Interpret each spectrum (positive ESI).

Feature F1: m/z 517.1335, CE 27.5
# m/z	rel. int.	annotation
107.049	2	C7H7O+
118.041	3
154.026	1
197.059	1	C13H9O2+
213.091	5	C14H13O2+
226.062	4
237.054	5	C15H9O3+
253.049	4	C15H9O4+
254.057	6
269.080	100	C16H13O4+
270.084	2
Annotation: Putatively 6'-Malonyl Ononin (C25H24O12, [M+H]+): COc1ccc(-c2coc3cc(OC4OC(COC(=O)CC(=O)O)C(O)C(O)C4O)ccc3c2=O)cc1 Stereochemistry is not determined. Compound class: Phenylpropanoids and polyketides > Isoflavonoids.

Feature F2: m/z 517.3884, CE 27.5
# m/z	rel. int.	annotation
55.055	16	C4H7+
67.055	37	C5H7+
69.071	17	C5H9+
79.055	26	C6H7+
81.070	39	C6H9+
83.086	10	C6H11+
91.055	22	C7H7+
93.070	33	C7H9+
95.086	31	C7H11+
105.070	26	C8H9+
107.086	22	C8H11+
109.101	15	C8H13+
117.070	10	C9H9+
119.086	28	C9H11+
121.101	18	C9H13+
131.085	19	C10H11+
133.101	24	C10H13+
135.117	14	C10H15+
143.086	7	C11H11+
145.101	19	C11H13+
147.116	14	C11H15+
159.117	16	C12H15+
161.133	9	C12H17+
173.133	10	C13H17+
425.342	12	C29H45O2+
443.354	8
499.378	21	C32H51O4+
517.389	100	C32H53O5+ precursor
Annotation: Ion formula C32H53O5+; adduct and structure open. Estimated probability 0.98.

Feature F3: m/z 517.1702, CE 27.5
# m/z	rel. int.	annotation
69.034	23	C4H5O+
91.055	7	C7H7+
127.039	9	C6H7O3+
137.060	98	C8H9O2+
147.044	7	C9H7O2+
161.059	10	C10H9O2+
162.067	13	C10H10O2+•
177.055	7	C10H9O3+
201.054	41	C12H9O3+
231.064	7
233.060	7	C16H9O2+
234.067	20	C16H10O2+•
245.060	8	C17H9O2+
249.091	12	C17H13O2+
262.062	19	C17H10O3+•
263.070	6	C17H11O3+
265.086	8	C17H13O3+
269.080	19	C16H13O4+
273.054	7
277.086	28	C18H13O3+
290.057	22	C18H10O4+•
293.081	9	C18H13O4+
305.081	41	C19H13O4+
307.096	11	C19H15O4+
322.082	6
325.107	34	C19H17O5+
337.107	100	C20H17O5+
355.117	13	C20H19O6+
Annotation: Ion formula C26H29O11+; adduct and structure open. Likely class: 2-arylbenzofuran flavonoids. Estimated probability 0.99.

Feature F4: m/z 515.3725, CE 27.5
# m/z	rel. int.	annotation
55.055	21	C4H7+
57.034	8	C3H5O+
67.055	66	C5H7+
69.071	18	C5H9+
79.055	62	C6H7+
81.070	51	C6H9+
83.050	9	C5H7O+
83.086	9	C6H11+
91.055	41	C7H7+
93.070	65	C7H9+
95.050	9	C6H7O+
95.086	30	C7H11+
97.065	8	C6H9O+
97.102	9	C7H13+
105.070	21	C8H9+
107.086	37	C8H11+
109.101	12	C8H13+
117.070	12	C9H9+
119.086	19	C9H11+
121.101	22	C9H13+
131.086	16	C10H11+
133.101	13	C10H13+
135.117	44	C10H15+
143.086	9	C11H11+
145.101	19	C11H13+
159.117	10	C12H15+
423.327	8	C29H43O2+
515.373	100	C32H51O5+ precursor
Annotation: Ion formula C32H51O5+; adduct and structure open. Estimated probability 0.99.

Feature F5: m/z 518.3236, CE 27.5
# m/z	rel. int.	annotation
60.082	7	C3H10N+
71.074	3
86.097	32	C5H12N+
98.984	3
104.107	3
125.000	23	C2H6O4P+
184.073	100	C5H15NO4P+
500.313	1
518.324	1	C26H49NO7P+ precursor
Annotation: [M+H]+ of LPC 18:3, C26H48NO7P (rule-based lipid annotation).

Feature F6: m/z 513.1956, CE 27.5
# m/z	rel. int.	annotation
55.055	10	C4H7+
69.034	13	C4H5O+
79.055	22	C6H7+
81.070	50	C6H9+
84.045	17
85.029	16	C4H5O2+
91.055	9	C7H7+
95.013	10	C5H3O2+
95.049	10	C6H7O+
105.070	12	C8H9+
109.065	56	C7H9O+
111.044	16	C6H7O2+
119.086	16	C9H11+
121.065	21	C8H9O+
123.080	34	C8H11O+
130.050	16
135.044	22	C8H7O2+
137.060	36	C8H9O2+
141.018	17	C6H5O4+
147.076	19
159.080	18	C11H11O+
165.091	42	C10H13O2+
175.111	13	C12H15O+
199.112	15	C14H15O+
203.107	21	C13H15O2+
217.122	31	C14H17O2+
245.117	100	C15H17O3+
337.164	50	C18H25O6+
Annotation: Ion formula C24H33O12+; adduct and structure open. Estimated probability 0.99.

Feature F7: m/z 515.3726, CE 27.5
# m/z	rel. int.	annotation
55.055	20	C4H7+
67.055	62	C5H7+
69.071	17	C5H9+
79.055	60	C6H7+
81.070	49	C6H9+
83.050	9	C5H7O+
91.055	35	C7H7+
93.070	65	C7H9+
95.049	7	C6H7O+
95.086	30	C7H11+
97.065	9	C6H9O+
97.102	9	C7H13+
105.070	21	C8H9+
107.086	37	C8H11+
109.101	9	C8H13+
117.070	13	C9H9+
119.086	16	C9H11+
121.101	20	C9H13+
131.086	15	C10H11+
133.101	16	C10H13+
135.117	46	C10H15+
145.101	17	C11H13+
147.116	6	C11H15+
159.117	9	C12H15+
173.132	7	C13H17+
181.122	7	C11H17O2+
423.326	9	C29H43O2+
515.373	100	C32H51O5+ precursor
Annotation: Ion formula C32H51O5+; adduct and structure open. Estimated probability 0.99.

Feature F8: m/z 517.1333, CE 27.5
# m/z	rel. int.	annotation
107.049	2	C7H7O+
118.041	3
137.023	1	C7H5O3+
154.026	1
197.059	1	C13H9O2+
198.067	1
213.091	6	C14H13O2+
226.062	4
237.054	5	C15H9O3+
253.049	5	C15H9O4+
254.057	6
269.080	100	C16H13O4+
270.084	2
Annotation: Level 2: 6'-Malonyl Ononin | C25H24O12 | [M+H]+ | O(CC1OC(Oc2ccc3c(=O)c(-c4ccc(OC)cc4)coc3c2)C(O)C(O)C1O)C(=O)CC(=O)O Isomers are not excluded. Belongs to Phenylpropanoids and polyketides / Isoflavonoids.

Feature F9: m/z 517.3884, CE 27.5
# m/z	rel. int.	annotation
55.055	14	C4H7+
67.055	34	C5H7+
69.071	15	C5H9+
79.055	23	C6H7+
81.070	37	C6H9+
83.086	10	C6H11+
91.055	19	C7H7+
93.070	30	C7H9+
95.086	29	C7H11+
105.070	27	C8H9+
107.086	22	C8H11+
109.101	13	C8H13+
117.070	9	C9H9+
119.086	24	C9H11+
121.101	18	C9H13+
131.086	17	C10H11+
133.101	16	C10H13+
135.117	9	C10H15+
145.101	18	C11H13+
147.117	14	C11H15+
149.132	7	C11H17+
159.117	11	C12H15+
161.133	8	C12H17+
171.116	7	C13H15+
173.133	11	C13H17+
425.341	16	C29H45O2+
499.379	19	C32H51O4+
517.389	100	C32H53O5+ precursor
Annotation: Ion formula C32H53O5+; adduct and structure open. Estimated probability 0.98.

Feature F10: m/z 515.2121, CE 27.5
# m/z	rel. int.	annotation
69.034	12	C4H5O+
81.070	7	C6H9+
91.055	9	C7H7+
93.070	20	C7H9+
95.050	18	C6H7O+
105.070	24	C8H9+
109.065	18	C7H9O+
111.044	6	C6H7O2+
119.086	18	C9H11+
121.065	9	C8H9O+
131.085	6	C10H11+
133.102	10	C10H13+
137.060	6	C8H9O2+
143.085	7	C11H11+
145.101	10	C11H13+
147.081	9	C10H11O+
157.101	14	C12H13+
159.080	8	C11H11O+
159.117	8	C12H15+
161.096	23	C11H13O+
175.075	7	C11H11O2+
175.112	12	C12H15O+
189.090	6	C12H13O2+
201.127	7	C14H17O+
203.107	17	C13H15O2+
219.138	8	C14H19O2+
229.122	9	C15H17O2+
247.133	100	C15H19O3+
Annotation: Best ion formula, uncertain: C24H35O12+. Estimated probability 0.82.

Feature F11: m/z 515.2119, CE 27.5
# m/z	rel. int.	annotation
81.034	10	C5H5O+
83.050	13	C5H7O+
85.029	8	C4H5O2+
91.055	8	C7H7+
93.070	11	C7H9+
95.050	9	C6H7O+
107.086	14	C8H11+
109.029	9	C6H5O2+
119.086	8	C9H11+
121.065	19	C8H9O+
131.086	8	C10H11+
135.080	28	C9H11O+
141.018	8	C6H5O4+
159.117	12	C12H15+
163.075	10	C10H11O2+
173.096	11	C12H13O+
173.132	18	C13H17+
186.104	10	C13H14O+•
187.112	42	C13H15O+
191.070	55	C11H11O3+
201.127	32	C14H17O+
205.122	14	C13H17O2+
219.138	10	C14H19O2+
229.122	54	C15H17O2+
247.133	100	C15H19O3+
286.173	9
321.169	45	C18H25O5+
497.195	8
Annotation: Best ion formula, uncertain: C24H35O12+. Estimated probability 0.79.
Chance of each structure for C24H34O12 [M+H]+: CC(C=CC1(O)C(C)=CC(=O)CC1(C)C)=CC(=O)OCC(O)COC1OC(C(=O)O)C(O)C(O)C1O (in silico) 7%; CC(C=CC1(O)C(C)=CC(=O)CC1(C)C)=CC(=O)OCC(CO)OC1OC(C(=O)O)C(O)C(O)C1O (in silico) 3%; none of these 90%

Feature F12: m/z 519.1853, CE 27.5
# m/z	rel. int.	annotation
67.055	3
121.028	5	C7H5O2+
165.018	5	C8H5O4+
178.062	4
237.055	4
253.049	5	C15H9O4+
265.049	5	C16H9O4+
269.081	3
281.044	9	C16H9O5+
281.081	4	C17H13O4+
283.060	8	C16H11O5+
296.067	5
297.075	7	C17H13O5+
298.083	5
299.057	4
309.039	6
311.090	8	C18H15O5+
312.098	6
313.106	10	C18H17O5+
324.062	10	C18H12O6+•
327.050	7	C17H11O7+
327.122	7	C19H19O5+
339.085	6	C19H15O6+
341.065	24	C18H13O7+
356.089	26	C19H16O7+•
371.112	100	C20H19O7+
501.175	55	C26H29O10+
519.188	3	C26H31O11+ precursor
Annotation: Best ion formula, uncertain: C26H31O11+. Estimated probability 0.58.

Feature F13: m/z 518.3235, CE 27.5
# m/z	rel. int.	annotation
56.050	2
58.066	1
60.082	17	C3H10N+
67.055	3
71.074	7
79.055	2
81.070	2
86.097	51	C5H12N+
91.055	1
93.070	2
95.086	1
98.984	4	H4O4P+
104.107	100	C5H14NO+
125.000	30	C2H6O4P+
184.073	100	C5H15NO4P+
258.110	1
500.312	8	C26H47NO6P+
518.323	23	C26H49NO7P+ precursor
Annotation: LPC 18:3, C26H48NO7P, [M+H]+; lysophosphatidylcholine by its class-specific fragments.

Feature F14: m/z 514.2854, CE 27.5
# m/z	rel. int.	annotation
67.055	12	C5H7+
79.055	15	C6H7+
81.034	100	C5H5O+
81.070	11	C6H9+
83.050	15	C5H7O+
83.086	25	C6H11+
91.055	19	C7H7+
93.070	16	C7H9+
95.050	32	C6H7O+
97.029	20	C5H5O2+
105.070	14	C8H9+
107.086	16	C8H11+
111.081	13	C7H11O+
119.086	16	C9H11+
121.065	17	C8H9O+
135.080	21	C9H11O+
157.102	12	C12H13+
173.133	18	C13H17+
175.112	14	C12H15O+
187.112	26	C13H15O+
191.070	26	C11H11O3+
193.122	76	C12H17O2+
201.127	23	C14H17O+
229.122	38	C15H17O2+
247.133	55	C15H19O3+
267.159	53	C15H23O4+
285.169	89
321.170	30
Annotation: Ion C22H44NO12+, likely [M+NH4]+ of C22H40O12; structure open. Estimated probability 0.91.

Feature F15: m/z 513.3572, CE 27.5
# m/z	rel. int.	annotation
69.071	4	C5H9+
81.071	7	C6H9+
83.050	3	C5H7O+
89.060	4
93.070	7	C7H9+
95.086	10	C7H11+
105.070	10	C8H9+
107.086	9	C8H11+
109.101	5	C8H13+
119.086	14	C9H11+
121.101	7	C9H13+
133.101	7	C10H13+
135.117	7	C10H15+
145.101	4	C11H13+
147.117	6	C11H15+
157.101	4	C12H13+
161.132	4	C12H17+
173.132	4	C13H17+
175.148	10	C13H19+
187.148	4	C14H19+
189.164	23	C14H21+
197.132	4	C15H17+
217.159	10	C15H21O+
235.169	7	C15H23O2+
271.205	8	C19H27O+
407.333	4
467.351	6	C31H47O3+
513.357	100	C32H49O5+ precursor
Annotation: Ion formula C32H49O5+; adduct and structure open. Likely class: Prenol lipids. Estimated probability 1.00.

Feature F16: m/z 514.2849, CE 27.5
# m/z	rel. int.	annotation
67.055	16	C5H7+
79.055	12	C6H7+
81.034	100	C5H5O+
81.070	14	C6H9+
83.086	20	C6H11+
91.055	19	C7H7+
93.070	10	C7H9+
95.049	38	C6H7O+
97.029	9	C5H5O2+
105.070	12	C8H9+
107.050	11	C7H7O+
111.080	13	C7H11O+
119.086	15	C9H11+
121.101	11	C9H13+
124.039	15
129.070	10	C10H9+
131.085	12	C10H11+
147.117	11	C11H15+
157.101	12	C12H13+
175.112	13	C12H15O+
177.055	10	C10H9O3+
193.122	85	C12H17O2+
235.132	10	C14H19O3+
267.159	46	C15H23O4+
285.169	90
301.142	10
319.155	10
337.165	9
Annotation: Ion C22H44NO12+, likely [M+NH4]+ of C22H40O12; structure open. Estimated probability 0.94.

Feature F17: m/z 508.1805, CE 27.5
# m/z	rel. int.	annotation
65.039	3
79.055	8	C6H7+
81.034	5	C5H5O+
89.039	6	C7H5+
92.050	7	C6H6N+
96.081	6	C6H10N+
106.065	46	C7H8N+
108.081	11	C7H10N+
117.034	20	C8H5O+
123.068	7
124.076	32	C7H10NO+
134.060	29	C8H8NO+
136.075	4
145.028	49	C9H5O2+
149.060	7	C9H9O2+
152.071	71	C8H10NO2+
170.081	50	C8H12NO3+
177.054	100	C10H9O3+
310.108	4
314.123	3
316.054	3
321.096	5	C16H17O7+
332.133	9
339.108	4
346.099	8
347.123	4
490.171	22	C24H28NO10+
508.181	37	C24H30NO11+ precursor
Annotation: Ion C24H30NO11+, likely [M+H]+ of C24H29NO11; structure open. Estimated probability 0.96.
Chance of each structure for C24H29NO11 [M+H]+: COc1cc(C=CC(=O)OCC2OC(OCc3cnc(C)c(O)c3CO)C(O)C(O)C2O)ccc1O (in silico) 17%; none of these 83%

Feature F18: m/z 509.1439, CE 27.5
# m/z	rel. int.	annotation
103.055	4	C8H7+
117.034	5	C8H5O+
118.041	3
121.065	3
131.049	3
134.036	4
145.028	4
149.059	3
155.049	8	C11H7O+
176.047	3
177.054	3
183.044	7	C12H7O2+
191.070	6	C11H11O3+
193.086	3
200.047	3
211.039	5	C13H7O3+
228.042	3
239.034	5
241.049	3
256.036	11	C14H8O5+•
271.060	100	C15H11O5+
286.047	5
299.055	46	C16H11O6+
300.062	9
301.070	19	C16H13O6+
479.133	6	C26H23O9+
491.133	48	C27H23O9+
509.144	67	C27H25O10+ precursor
Annotation: Ion formula C27H25O10+; adduct and structure open. Likely class: Isoflavonoids. Estimated probability 1.00.

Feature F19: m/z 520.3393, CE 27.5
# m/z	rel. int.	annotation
56.050	2
58.066	1
60.082	18	C3H10N+
67.055	4
69.071	1
71.074	7
81.071	3
86.097	51	C5H12N+
95.086	2
98.985	4	H4O4P+
104.107	93	C5H14NO+
125.000	30	C2H6O4P+
184.073	100	C5H15NO4P+
337.273	1
502.329	7	C26H49NO6P+
520.339	23	C26H51NO7P+ precursor
Annotation: lysophosphatidylcholine; LPC 18:2; C26H50NO7P; [M+H]+.

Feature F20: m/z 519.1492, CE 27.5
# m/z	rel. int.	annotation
53.039	1
68.998	1
95.049	2
105.034	36	C7H5O+
108.021	1
147.044	3
151.039	100	C8H7O3+
238.061	1
253.086	2
271.096	32	C16H15O4+
Annotation: Best ion formula, uncertain: C25H27O12+. Estimated probability 0.65.

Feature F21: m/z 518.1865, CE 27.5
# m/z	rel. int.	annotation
55.019	8	C3H3O+
69.034	9	C4H5O+
70.029	7	C3H4NO+
72.045	18	C3H6NO+
73.029	10	C3H5O2+
81.034	16	C5H5O+
90.055	31	C3H8NO2+
95.050	8	C6H7O+
97.029	13	C5H5O2+
98.024	16	C4H4NO2+
109.029	25	C6H5O2+
116.034	19	C4H6NO3+
124.076	23	C7H10NO+
127.039	12	C6H7O3+
132.065	8	C5H10NO3+
142.086	16	C7H12NO2+
145.049	8	C6H9O4+
184.097	33	C9H14NO3+
202.107	100	C9H16NO4+
211.097	10	C11H15O4+
220.118	18	C9H18NO5+
230.102	12	C10H16NO5+
234.097	8	C9H16NO6+
262.128	18	C11H20NO6+
310.128	10	C15H20NO6+
328.139	40	C15H22NO7+
346.149	9	C15H24NO8+
364.159	8	C15H26NO9+
Annotation: Ion formula C22H32NO13+; adduct and structure open. Likely class: Organooxygen compounds. Estimated probability 0.98.

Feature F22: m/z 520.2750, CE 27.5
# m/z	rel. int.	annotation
67.055	17	C5H7+
71.050	33	C4H7O+
79.055	21	C6H7+
81.070	32	C6H9+
85.029	18	C4H5O2+
91.055	19	C7H7+
93.070	38	C7H9+
95.086	47	C7H11+
105.019	13	C3H5O4+
105.070	45	C8H9+
107.086	35	C8H11+
109.101	27	C8H13+
119.086	21	C9H11+
121.101	21	C9H13+
125.096	22	C8H13O+
133.101	77	C10H13+
143.107	32	C8H15O2+
145.101	18	C11H13+
147.117	15	C11H15+
149.132	33	C11H17+
159.117	14	C12H15+
167.143	100	C11H19O+
177.054	15	C10H9O3+
201.164	22	C15H21+
219.174	47	C15H23O+
429.057	13
473.049	42
488.075	13
Annotation: Ion C24H42NO11+, likely [M+NH4]+ of C24H38O11; structure open. Estimated probability 0.95.
